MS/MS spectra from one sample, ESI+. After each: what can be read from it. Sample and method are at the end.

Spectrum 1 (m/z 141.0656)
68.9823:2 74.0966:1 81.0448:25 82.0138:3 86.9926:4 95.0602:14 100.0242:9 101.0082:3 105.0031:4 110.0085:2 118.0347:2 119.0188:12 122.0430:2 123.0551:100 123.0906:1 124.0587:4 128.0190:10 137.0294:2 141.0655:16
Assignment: C6H9N2O2+; most likely C6H8N2O2 as [M+H]+. No structure assigned. (p = 0.94). Observed at 0.3 min.
Peak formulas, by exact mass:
  m/z 81.0448 C4H5N2+ (loss of C2H4O2)
  m/z 95.0602 C5H7N2+ (loss of CH2O2)
  m/z 123.0551 C6H7N2O+ (loss of H2O)
  m/z 141.0655 C6H9N2O2+ precursor
Ranked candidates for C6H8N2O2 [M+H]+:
  imidazole propionate, O=C(O)CCc1c[nH]cn1 (47%)
  2-(1,2-dihydropyrazin-2-yl)acetic acid, O=C(O)CC1C=NC=CN1 (5%)
  none of these (48%)

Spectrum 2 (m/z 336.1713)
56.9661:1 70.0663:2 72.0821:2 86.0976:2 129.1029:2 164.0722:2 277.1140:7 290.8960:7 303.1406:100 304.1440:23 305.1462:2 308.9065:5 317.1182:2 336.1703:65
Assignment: Unassigned. Observed at 1.6 min.

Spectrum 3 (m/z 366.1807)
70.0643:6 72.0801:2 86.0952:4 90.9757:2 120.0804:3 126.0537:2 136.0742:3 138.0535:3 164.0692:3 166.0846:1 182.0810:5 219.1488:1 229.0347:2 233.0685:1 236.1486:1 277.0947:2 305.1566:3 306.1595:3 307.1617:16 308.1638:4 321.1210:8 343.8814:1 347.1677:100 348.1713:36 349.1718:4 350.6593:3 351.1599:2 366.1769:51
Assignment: No confident match or formula. Observed at 1.6 min.

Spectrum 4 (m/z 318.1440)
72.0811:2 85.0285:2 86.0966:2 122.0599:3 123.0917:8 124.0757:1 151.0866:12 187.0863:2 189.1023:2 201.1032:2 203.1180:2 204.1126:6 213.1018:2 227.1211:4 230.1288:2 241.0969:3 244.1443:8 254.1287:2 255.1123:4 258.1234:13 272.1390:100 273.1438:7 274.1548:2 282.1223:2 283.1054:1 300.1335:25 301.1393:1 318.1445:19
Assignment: C16H20N3O4+; most likely C16H19N3O4 as [M+H]+. No structure assigned. (p = 0.76). Observed at 2.6 min.
Peak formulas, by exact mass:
  m/z 123.0917 C7H11N2+ (loss of C9H9NO4)
  m/z 151.0866 C8H11N2O+ (loss of C8H9NO3)
  m/z 204.1126 C11H14N3O+ (loss of C5H6O3)
  m/z 244.1443 C14H18N3O+ (loss of C2H2O3)
  m/z 258.1234 C14H16N3O2+ (loss of C2H4O2)
  m/z 272.1390 C15H18N3O2+ (loss of CH2O2)
  m/z 300.1335 C16H18N3O3+ (loss of H2O)
  m/z 318.1445 C16H20N3O4+ precursor

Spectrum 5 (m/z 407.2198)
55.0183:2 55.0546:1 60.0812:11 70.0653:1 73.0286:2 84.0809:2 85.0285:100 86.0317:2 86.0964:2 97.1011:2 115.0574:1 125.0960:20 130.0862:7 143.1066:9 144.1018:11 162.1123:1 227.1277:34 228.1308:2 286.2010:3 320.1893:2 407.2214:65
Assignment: C18H35N2O6S+; most likely C18H34N2O6S as [M+H]+. No structure assigned. (p = 0.92). Observed at 2.6 min.
Peak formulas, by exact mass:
  m/z 60.0812 C3H10N+
  m/z 85.0285 C4H5O2+
  m/z 125.0960 C8H13O+
  m/z 130.0862 C6H12NO2+
  m/z 143.1066 C8H15O2+
  m/z 144.1018 C7H14NO2+
  m/z 227.1277 C12H19O4+ (loss of C6H16N2O2S)
  m/z 407.2214 C18H35N2O6S+ precursor
Ranked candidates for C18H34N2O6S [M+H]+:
  CCCCCC(CC(=O)OC(CC(=O)[O-])C[N+](C)(C)C)SCC(N)C(=O)O (in silico) (19%)
  none of these (81%)

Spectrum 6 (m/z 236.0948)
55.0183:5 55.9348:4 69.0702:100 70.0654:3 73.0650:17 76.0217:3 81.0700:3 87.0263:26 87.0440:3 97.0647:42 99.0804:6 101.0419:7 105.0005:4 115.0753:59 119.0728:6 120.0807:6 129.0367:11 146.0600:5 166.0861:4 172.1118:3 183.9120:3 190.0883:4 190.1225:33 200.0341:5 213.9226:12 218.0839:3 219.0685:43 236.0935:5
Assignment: The ion is C9H18NO4S+. Class: Carboxylic acids and derivatives. (p = 1.00). Observed at 0.9 min.
Peak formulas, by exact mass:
  m/z 55.0183 C3H3O+ (loss of C6H15NO3S)
  m/z 69.0702 C5H9+ (loss of C4H9NO4S)
  m/z 73.0650 C4H9O+ (loss of C5H9NO3S)
  m/z 87.0263 C4H7S+ (loss of C5H11NO4)
  m/z 97.0647 C6H9O+ (loss of C3H9NO3S)
  m/z 99.0804 C6H11O+ (loss of C3H7NO3S)
  m/z 101.0419 C5H9S+ (loss of C4H9NO4)
  m/z 105.0005 C3H5O2S+ (loss of C6H13NO2)
  m/z 115.0753 C6H11O2+ (loss of C3H7NO2S)
  m/z 120.0807 C8H10N+ (loss of CH8O4S)
  m/z 129.0367 C6H9OS+ (loss of C3H9NO3)
  m/z 146.0600 C9H8NO+ (loss of H10O3S)
  m/z 219.0685 C9H15O4S+ (loss of NH3)
  m/z 236.0935 C9H18NO4S+ precursor

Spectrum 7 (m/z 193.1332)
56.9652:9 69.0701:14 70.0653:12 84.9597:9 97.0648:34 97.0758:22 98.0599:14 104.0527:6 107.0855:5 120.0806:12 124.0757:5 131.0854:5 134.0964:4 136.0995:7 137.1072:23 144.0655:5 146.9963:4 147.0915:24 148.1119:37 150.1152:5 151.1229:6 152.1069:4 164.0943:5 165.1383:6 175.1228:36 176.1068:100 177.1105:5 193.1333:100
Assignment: The ion is C11H17N2O+. (p = 0.99). Observed at 0.7 min.
Peak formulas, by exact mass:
  m/z 69.0701 C5H9+ (loss of C6H8N2O)
  m/z 70.0653 C4H8N+ (loss of C7H9NO)
  m/z 97.0648 C6H9O+ (loss of C5H8N2)
  m/z 97.0758 C5H9N2+ (loss of C6H8O)
  m/z 98.0599 C5H8NO+ (loss of C6H9N)
  m/z 107.0855 C8H11+ (loss of C3H6N2O)
  m/z 120.0806 C8H10N+ (loss of C3H7NO)
  m/z 124.0757 C7H10NO+ (loss of C4H7N)
  m/z 131.0854 C10H11+ (loss of CH6N2O)
  m/z 137.1072 C8H13N2+ (loss of C3H4O)
  m/z 147.0915 C9H11N2+ (loss of C2H6O)
  m/z 148.1119 C10H14N+ (loss of CH3NO)
  m/z 151.1229 C9H15N2+ (loss of C2H2O)
  m/z 152.1069 C9H14NO+ (loss of C2H3N)
  m/z 165.1383 C10H17N2+ (loss of CO)
  m/z 175.1228 C11H15N2+ (loss of H2O)
  m/z 176.1068 C11H14NO+ (loss of NH3)
  m/z 193.1333 C11H17N2O+ precursor

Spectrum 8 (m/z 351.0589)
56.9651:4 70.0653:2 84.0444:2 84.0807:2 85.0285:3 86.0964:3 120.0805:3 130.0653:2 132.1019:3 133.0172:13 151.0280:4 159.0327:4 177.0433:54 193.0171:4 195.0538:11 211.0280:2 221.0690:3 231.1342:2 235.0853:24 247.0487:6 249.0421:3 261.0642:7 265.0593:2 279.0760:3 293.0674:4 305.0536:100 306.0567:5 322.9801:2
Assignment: Not annotated. Observed at 0.9 min.

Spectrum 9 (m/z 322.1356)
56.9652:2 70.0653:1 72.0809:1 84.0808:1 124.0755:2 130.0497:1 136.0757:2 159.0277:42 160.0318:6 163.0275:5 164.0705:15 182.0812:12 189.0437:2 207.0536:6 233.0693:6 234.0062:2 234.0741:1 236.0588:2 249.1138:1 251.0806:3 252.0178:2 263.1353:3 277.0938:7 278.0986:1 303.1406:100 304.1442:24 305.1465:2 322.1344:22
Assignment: No annotation. Observed at 1.1 min.

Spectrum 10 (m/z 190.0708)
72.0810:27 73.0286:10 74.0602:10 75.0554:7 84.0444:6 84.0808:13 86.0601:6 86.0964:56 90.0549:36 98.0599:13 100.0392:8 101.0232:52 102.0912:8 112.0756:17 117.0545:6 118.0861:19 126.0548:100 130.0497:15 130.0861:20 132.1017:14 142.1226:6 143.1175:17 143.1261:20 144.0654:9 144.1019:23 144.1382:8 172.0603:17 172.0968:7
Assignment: The ion is C7H12NO5+. Class: Carboxylic acids and derivatives. (p = 1.00). Observed at 0.4 min.
Peak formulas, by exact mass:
  m/z 72.0810 C4H10N+ (loss of C3H2O5)
  m/z 73.0286 C3H5O2+ (loss of C4H7NO3)
  m/z 74.0602 C3H8NO+ (loss of C4H4O4)
  m/z 84.0444 C4H6NO+ (loss of C3H6O4)
  m/z 84.0808 C5H10N+ (loss of C2H2O5)
  m/z 86.0601 C4H8NO+ (loss of C3H4O4)
  m/z 90.0549 C3H8NO2+ (loss of C4H4O3)
  m/z 98.0599 C5H8NO+ (loss of C2H4O4)
  m/z 100.0392 C4H6NO2+ (loss of C3H6O3)
  m/z 101.0232 C4H5O3+ (loss of C3H7NO2)
  m/z 102.0912 C5H12NO+ (loss of C2O4)
  m/z 112.0756 C6H10NO+ (loss of CH2O4)
  m/z 117.0545 C5H9O3+ (loss of C2H3NO2)
  m/z 118.0861 C5H12NO2+ (loss of C2O3)
  m/z 126.0548 C6H8NO2+ (loss of CH2O2 + H2O)
  m/z 130.0497 C5H8NO3+ (loss of C2H4O2)
  m/z 144.0654 C6H10NO3+ (loss of CH2O2)
  m/z 172.0603 C7H10NO4+ (loss of H2O)

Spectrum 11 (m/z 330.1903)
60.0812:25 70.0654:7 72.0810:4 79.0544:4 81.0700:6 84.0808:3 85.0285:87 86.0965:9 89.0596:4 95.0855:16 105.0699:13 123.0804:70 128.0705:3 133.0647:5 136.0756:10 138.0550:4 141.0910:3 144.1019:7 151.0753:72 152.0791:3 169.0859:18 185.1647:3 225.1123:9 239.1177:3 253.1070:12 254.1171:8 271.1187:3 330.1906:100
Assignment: Lipid: CAR 9:2;O2 (C16H27NO6, [M+H]+). Observed at 2.4 min.
Peak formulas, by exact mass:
  m/z 60.0812 C3H10N+
  m/z 70.0654 C4H8N+
  m/z 72.0810 C4H10N+
  m/z 79.0544 C6H7+
  m/z 81.0700 C6H9+
  m/z 85.0285 C4H5O2+
  m/z 86.0965 C5H12N+
  m/z 89.0596 C4H9O2+
  m/z 95.0855 C7H11+
  m/z 105.0699 C8H9+
  m/z 123.0804 C8H11O+
  m/z 133.0647 C9H9O+ (loss of C7H19NO5)
  m/z 136.0756 C8H10NO+ (loss of C8H18O5)
  m/z 138.0550 C7H8NO2+ (loss of C9H20O4)
  m/z 144.1019 C7H14NO2+ (loss of C9H14O4)
  m/z 151.0753 C9H11O2+ (loss of C7H17NO4)
  m/z 169.0859 C9H13O3+ (loss of C7H15NO3)
  m/z 225.1123 C12H17O4+ (loss of C4H11NO2)
  m/z 253.1070 C13H17O5+ (loss of C3H11NO)
  m/z 330.1906 C16H28NO6+ precursor

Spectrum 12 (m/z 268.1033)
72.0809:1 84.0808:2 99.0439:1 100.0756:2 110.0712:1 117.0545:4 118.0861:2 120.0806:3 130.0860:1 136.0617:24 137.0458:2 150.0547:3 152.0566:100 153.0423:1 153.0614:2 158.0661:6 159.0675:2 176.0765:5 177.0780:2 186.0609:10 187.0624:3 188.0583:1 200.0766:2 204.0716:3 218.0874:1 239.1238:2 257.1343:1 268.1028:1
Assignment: C10H14N5O4+; most likely C10H13N5O4 as [M+H]+. No structure assigned. Class: Purine nucleosides. (p = 0.93). Observed at 0.4 min.
Peak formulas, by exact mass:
  m/z 136.0617 C5H6N5+ (loss of C5H8O4)
  m/z 152.0566 C5H6N5O+ (loss of C5H8O3)
  m/z 268.1028 C10H14N5O4+ precursor
Ranked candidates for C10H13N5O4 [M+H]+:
  2'-Deoxyguanosine, N=c1nc(O)c2ncn(C3CC(O)C(CO)O3)c2[nH]1 (14%)
  none of these (86%)

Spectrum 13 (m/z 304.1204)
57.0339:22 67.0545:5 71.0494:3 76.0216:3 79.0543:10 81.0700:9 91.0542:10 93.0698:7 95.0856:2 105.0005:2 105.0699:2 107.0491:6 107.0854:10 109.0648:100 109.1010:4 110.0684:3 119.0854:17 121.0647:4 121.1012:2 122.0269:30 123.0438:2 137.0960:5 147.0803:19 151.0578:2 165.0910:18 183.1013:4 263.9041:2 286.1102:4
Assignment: C13H22NO5S+; most likely C13H21NO5S as [M+H]+. No structure assigned. (p = 0.97). Observed at 1.7 min.
Peak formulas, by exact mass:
  m/z 57.0339 C3H5O+
  m/z 67.0545 C5H7+
  m/z 79.0543 C6H7+
  m/z 81.0700 C6H9+
  m/z 91.0542 C7H7+
  m/z 93.0698 C7H9+
  m/z 107.0491 C7H7O+ (loss of C6H15NO4S)
  m/z 107.0854 C8H11+ (loss of C5H11NO5S)
  m/z 109.0648 C7H9O+ (loss of C6H13NO4S)
  m/z 109.1010 C8H13+ (loss of C5H9NO5S)
  m/z 119.0854 C9H11+ (loss of C4H11NO5S)
  m/z 121.0647 C8H9O+ (loss of C5H13NO4S)
  m/z 122.0269 C3H8NO2S+ (loss of C10H14O3)
  m/z 137.0960 C9H13O+ (loss of C4H9NO4S)
  m/z 147.0803 C10H11O+ (loss of C3H11NO4S)
  m/z 165.0910 C10H13O2+ (loss of C3H9NO3S)

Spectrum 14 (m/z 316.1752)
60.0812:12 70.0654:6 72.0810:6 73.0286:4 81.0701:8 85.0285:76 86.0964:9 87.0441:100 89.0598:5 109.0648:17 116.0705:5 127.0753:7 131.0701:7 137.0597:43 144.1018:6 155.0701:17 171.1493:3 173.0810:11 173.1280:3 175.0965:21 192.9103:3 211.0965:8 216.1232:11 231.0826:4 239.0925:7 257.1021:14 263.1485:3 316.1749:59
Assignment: [M+H]+ of CAR 8:2;O2, C15H25NO6 (rule-based lipid annotation). Observed at 1.6 min.
Peak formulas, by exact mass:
  m/z 60.0812 C3H10N+
  m/z 70.0654 C4H8N+
  m/z 72.0810 C4H10N+
  m/z 81.0701 C6H9+
  m/z 85.0285 C4H5O2+
  m/z 86.0964 C5H12N+
  m/z 87.0441 C4H7O2+
  m/z 89.0598 C4H9O2+
  m/z 109.0648 C7H9O+
  m/z 116.0705 C5H10NO2+
  m/z 127.0753 C7H11O2+ (loss of C8H15NO4)
  m/z 131.0701 C6H11O3+ (loss of C9H15NO3)
  m/z 137.0597 C8H9O2+ (loss of C7H17NO4)
  m/z 144.1018 C7H14NO2+ (loss of C8H12O4)
  m/z 155.0701 C8H11O3+ (loss of C7H15NO3)
  m/z 173.0810 C8H13O4+ (loss of C7H13NO2)
  m/z 175.0965 C8H15O4+ (loss of C7H11NO2)
  m/z 211.0965 C11H15O4+ (loss of C4H11NO2)
  m/z 216.1232 C10H18NO4+ (loss of C5H8O2)
  m/z 257.1021 C12H17O6+ (loss of C3H9N)
  m/z 316.1749 C15H26NO6+ precursor

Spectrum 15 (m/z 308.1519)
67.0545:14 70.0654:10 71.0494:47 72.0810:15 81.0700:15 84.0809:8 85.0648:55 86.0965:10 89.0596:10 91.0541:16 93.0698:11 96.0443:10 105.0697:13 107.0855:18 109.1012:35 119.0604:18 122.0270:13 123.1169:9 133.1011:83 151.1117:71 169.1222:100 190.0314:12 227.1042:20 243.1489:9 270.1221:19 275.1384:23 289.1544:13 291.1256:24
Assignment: C13H26NO5S+; most likely C13H25NO5S as [M+H]+. No structure assigned. Class: Carboxylic acids and derivatives. (p = 0.93). Observed at 2.5 min.
Peak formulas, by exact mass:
  m/z 67.0545 C5H7+
  m/z 70.0654 C4H8N+
  m/z 71.0494 C4H7O+
  m/z 72.0810 C4H10N+
  m/z 81.0700 C6H9+
  m/z 84.0809 C5H10N+
  m/z 85.0648 C5H9O+
  m/z 86.0965 C5H12N+
  m/z 89.0596 C4H9O2+
  m/z 91.0541 C7H7+
  m/z 93.0698 C7H9+
  m/z 96.0443 C5H6NO+
  m/z 105.0697 C8H9+
  m/z 107.0855 C8H11+
  m/z 109.1012 C8H13+ (loss of C5H13NO5S)
  m/z 122.0270 C3H8NO2S+ (loss of C10H18O3)
  m/z 123.1169 C9H15+ (loss of C4H11NO5S)
  m/z 151.1117 C10H15O+ (loss of C3H11NO4S)
  m/z 169.1222 C10H17O2+ (loss of C3H9NO3S)
  m/z 291.1256 C13H23O5S+ (loss of NH3)

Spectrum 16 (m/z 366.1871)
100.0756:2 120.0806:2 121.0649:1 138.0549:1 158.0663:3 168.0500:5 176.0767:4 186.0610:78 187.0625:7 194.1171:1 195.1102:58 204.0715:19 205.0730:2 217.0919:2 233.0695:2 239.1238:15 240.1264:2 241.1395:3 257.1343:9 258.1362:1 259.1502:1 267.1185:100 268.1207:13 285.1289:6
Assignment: No confident match or formula. Observed at 0.5 min.

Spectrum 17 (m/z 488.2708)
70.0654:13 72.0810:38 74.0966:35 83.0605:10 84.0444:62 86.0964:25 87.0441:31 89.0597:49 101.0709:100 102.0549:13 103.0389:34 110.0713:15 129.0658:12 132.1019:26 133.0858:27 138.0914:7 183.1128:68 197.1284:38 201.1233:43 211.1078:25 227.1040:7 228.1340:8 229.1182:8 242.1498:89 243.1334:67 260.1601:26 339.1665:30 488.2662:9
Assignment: C21H38N5O8+; most likely C21H37N5O8 as [M+H]+. No structure assigned. (p = 0.97). Observed at 2.6 min.
Peak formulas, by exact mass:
  m/z 70.0654 C4H8N+
  m/z 72.0810 C4H10N+
  m/z 74.0966 C4H12N+
  m/z 83.0605 C4H7N2+
  m/z 84.0444 C4H6NO+
  m/z 86.0964 C5H12N+
  m/z 87.0441 C4H7O2+
  m/z 89.0597 C4H9O2+
  m/z 101.0709 C4H9N2O+
  m/z 102.0549 C4H8NO2+
  m/z 103.0389 C4H7O3+
  m/z 110.0713 C5H8N3+
  m/z 129.0658 C5H9N2O2+
  m/z 132.1019 C6H14NO2+
  m/z 138.0914 C8H12NO+
  m/z 183.1128 C9H15N2O2+
  m/z 197.1284 C10H17N2O2+
  m/z 201.1233 C9H17N2O3+
  m/z 211.1078 C10H15N2O3+
  m/z 228.1340 C10H18N3O3+
  m/z 229.1182 C10H17N2O4+
  m/z 242.1498 C11H20N3O3+
  m/z 243.1334 C11H19N2O4+
  m/z 260.1601 C11H22N3O4+
  m/z 339.1665 C15H23N4O5+ (loss of C6H15NO3)
  m/z 488.2662 C21H38N5O8+ precursor

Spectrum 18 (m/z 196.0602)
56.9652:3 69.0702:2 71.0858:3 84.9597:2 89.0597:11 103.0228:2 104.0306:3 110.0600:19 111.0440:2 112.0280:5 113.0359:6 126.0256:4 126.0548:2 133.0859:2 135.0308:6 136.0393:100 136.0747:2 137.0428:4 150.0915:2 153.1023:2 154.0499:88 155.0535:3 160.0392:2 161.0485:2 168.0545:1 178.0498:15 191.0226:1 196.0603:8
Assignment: C9H10NO4+; most likely C9H9NO4 as [M+H]+. No structure assigned. Class: Benzene and substituted derivatives. (p = 0.97). Observed at 1.0 min.
Peak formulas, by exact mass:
  m/z 110.0600 C6H8NO+ (loss of C3H2O3)
  m/z 136.0393 C7H6NO2+ (loss of C2H4O2)
  m/z 154.0499 C7H8NO3+ (loss of C2H2O)
  m/z 178.0498 C9H8NO3+ (loss of H2O)
  m/z 196.0603 C9H10NO4+ precursor
Ranked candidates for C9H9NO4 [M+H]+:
  3-Acetamido-4-hydroxybenzoic acid, CC(=O)Nc1cc(C(=O)O)ccc1O (13%)
  none of these (87%)

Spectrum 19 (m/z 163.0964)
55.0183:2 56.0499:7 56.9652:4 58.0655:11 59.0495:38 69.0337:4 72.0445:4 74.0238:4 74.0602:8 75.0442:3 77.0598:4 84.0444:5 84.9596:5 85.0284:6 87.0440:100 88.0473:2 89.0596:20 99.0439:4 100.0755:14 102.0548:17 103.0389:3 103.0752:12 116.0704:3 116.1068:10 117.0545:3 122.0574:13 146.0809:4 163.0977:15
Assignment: C7H15O4+; most likely C7H14O4 as [M+H]+. No structure assigned. (p = 0.92). Observed at 0.5 min.
Peak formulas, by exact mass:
  m/z 59.0495 C3H7O+ (loss of C4H8O3)
  m/z 77.0598 C3H9O2+ (loss of C4H6O2)
  m/z 85.0284 C4H5O2+ (loss of C3H10O2)
  m/z 87.0440 C4H7O2+ (loss of C3H8O2)
  m/z 89.0596 C4H9O2+ (loss of C3H6O2)
  m/z 99.0439 C5H7O2+ (loss of C2H8O2)
  m/z 103.0752 C5H11O2+ (loss of C2H4O2)
  m/z 163.0977 C7H15O4+ precursor

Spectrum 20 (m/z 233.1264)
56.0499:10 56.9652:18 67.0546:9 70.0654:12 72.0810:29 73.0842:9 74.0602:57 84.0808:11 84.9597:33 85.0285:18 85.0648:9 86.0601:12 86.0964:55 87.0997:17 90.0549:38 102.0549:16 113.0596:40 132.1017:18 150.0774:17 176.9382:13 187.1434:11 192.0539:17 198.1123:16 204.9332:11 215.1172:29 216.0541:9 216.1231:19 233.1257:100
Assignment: The ion is C11H18N2NaO2+. This ion alone may not settle the call. (p = 0.90). Observed at 0.9 min.
Peak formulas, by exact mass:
  m/z 56.0499 C3H6N+ (loss of C8H12NNaO2)
  m/z 67.0546 C5H7+ (loss of C6H11N2NaO2)
  m/z 70.0654 C4H8N+ (loss of C7H10NNaO2)
  m/z 72.0810 C4H10N+ (loss of C7H8NNaO2)
  m/z 74.0602 C3H8NO+ (loss of C8H10NNaO)
  m/z 84.0808 C5H10N+ (loss of C6H8NNaO2)
  m/z 85.0285 C4H5O2+ (loss of C7H13N2Na)
  m/z 85.0648 C5H9O+ (loss of C6H9N2NaO)
  m/z 86.0601 C4H8NO+ (loss of C7H10NNaO)
  m/z 86.0964 C5H12N+ (loss of C6H6NNaO2)
  m/z 90.0549 C3H8NO2+ (loss of C8H10NNa)
  m/z 102.0549 C4H8NO2+ (loss of C7H10NNa)
  m/z 113.0596 C6H9O2+ (loss of C5H9N2Na)
  m/z 132.1017 C6H14NO2+ (loss of C5H4NNa)
  m/z 216.1231 C11H17N2NaO+•
  m/z 233.1257 C11H18N2NaO2+ precursor

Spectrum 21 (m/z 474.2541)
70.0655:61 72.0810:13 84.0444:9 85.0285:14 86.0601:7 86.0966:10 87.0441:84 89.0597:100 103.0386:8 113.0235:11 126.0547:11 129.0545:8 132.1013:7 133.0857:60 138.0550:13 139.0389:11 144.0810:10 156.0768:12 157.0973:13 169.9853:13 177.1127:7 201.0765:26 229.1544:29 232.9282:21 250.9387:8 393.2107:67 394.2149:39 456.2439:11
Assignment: The ion is C19H40NO12+. (p = 0.95). Observed at 1.8 min.
Peak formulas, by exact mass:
  m/z 85.0285 C4H5O2+
  m/z 87.0441 C4H7O2+
  m/z 89.0597 C4H9O2+
  m/z 103.0386 C4H7O3+
  m/z 113.0235 C5H5O3+
  m/z 129.0545 C6H9O3+
  m/z 139.0389 C7H7O3+
  m/z 177.1127 C8H17O4+
  m/z 201.0765 C9H13O5+
  m/z 393.2107 C18H33O9+ (loss of CH7NO3)
  m/z 456.2439 C19H38NO11+ (loss of H2O)

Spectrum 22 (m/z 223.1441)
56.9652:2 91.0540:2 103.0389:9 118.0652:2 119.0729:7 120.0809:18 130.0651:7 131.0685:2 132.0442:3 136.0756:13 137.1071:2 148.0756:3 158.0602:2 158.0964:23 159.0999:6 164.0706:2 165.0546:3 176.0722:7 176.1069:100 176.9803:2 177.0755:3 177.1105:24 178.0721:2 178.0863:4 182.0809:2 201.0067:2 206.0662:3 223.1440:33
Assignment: The ion is C12H19N2O2+. (p = 0.94). Observed at 0.6 min.
Peak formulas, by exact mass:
  m/z 120.0809 C8H10N+ (loss of C4H9NO2)
  m/z 130.0651 C9H8N+ (loss of C3H11NO2)
  m/z 136.0756 C8H10NO+ (loss of C4H9NO)
  m/z 158.0964 C11H12N+ (loss of CH7NO2)
  m/z 176.1069 C11H14NO+ (loss of CH5NO)
  m/z 223.1440 C12H19N2O2+ precursor

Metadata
Sample origin: Homo sapiens
Acquired on: Q Exactive
Study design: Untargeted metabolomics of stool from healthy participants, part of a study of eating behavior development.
Clinical group: healthy
Material: stool
Method: C18 RP-UHPLC, Q Exactive, positive mode
Extract: ethanol-water (9:1)
Project: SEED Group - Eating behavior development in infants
